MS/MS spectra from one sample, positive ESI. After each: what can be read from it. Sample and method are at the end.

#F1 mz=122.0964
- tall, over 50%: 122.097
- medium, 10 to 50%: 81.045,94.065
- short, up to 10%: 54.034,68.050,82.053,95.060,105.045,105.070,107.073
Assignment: Likely formula C8H11N ([M+H]+, ion C8H12N+). (p = 0.98). RT = 3.8 min.
Assigned peaks: 122.097 precursor; 107.073 C7H9N+•; 105.070 C8H9+; 94.065 C6H8N+; 68.050 C4H6N+; 54.034 C3H4N+
Structure candidates for C8H11N [M+H]+, most likely first: 0.07 4-ethylaniline, CCc1ccc(N)cc1; 0.05 2-Ethylaniline, CCc1ccccc1N; 0.88 not listed

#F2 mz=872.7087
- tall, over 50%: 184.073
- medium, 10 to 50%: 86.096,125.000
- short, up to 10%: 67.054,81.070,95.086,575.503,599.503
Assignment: PC 42:1, C50H98NO8P, [M+H]+; phosphatidylcholine by its class-specific fragments. RT = 3.9 min.
Assigned peaks: 575.503 C37H67O4+; 184.073 C5H15NO4P+; 125.000 C2H6O4P+; 95.086 C7H11+; 86.096 C5H12N+; 81.070 C6H9+; 67.054 C5H7+

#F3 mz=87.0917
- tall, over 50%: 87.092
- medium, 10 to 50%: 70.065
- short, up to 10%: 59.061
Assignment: Likely formula C4H10N2 ([M+H]+, ion C4H11N2+). (p = 0.95). RT = 3.9 min.
Assigned peaks: 87.092 precursor; 70.065 C4H8N+; 59.061 C2H7N2+
Structure candidates for C4H10N2 [M+H]+, most likely first: 0.19 Piperazine, C1CNCCN1; 0.19 pyrrolidin-3-amine, NC1CCNC1; 0.62 not listed

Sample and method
Acquired on: Q Exactive
Preparation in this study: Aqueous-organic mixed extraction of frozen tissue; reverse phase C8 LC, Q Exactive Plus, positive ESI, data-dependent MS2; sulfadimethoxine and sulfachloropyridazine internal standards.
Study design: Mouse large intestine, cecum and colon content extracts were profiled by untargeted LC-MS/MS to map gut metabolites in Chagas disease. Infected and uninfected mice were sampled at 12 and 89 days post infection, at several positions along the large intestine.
This injection: run type: pooled QC; method: reverse phase C8, positive ESI, Q Exactive Plus, ddMS2
Data set: Mice GIMap Large-Intestine Positive
MassIVE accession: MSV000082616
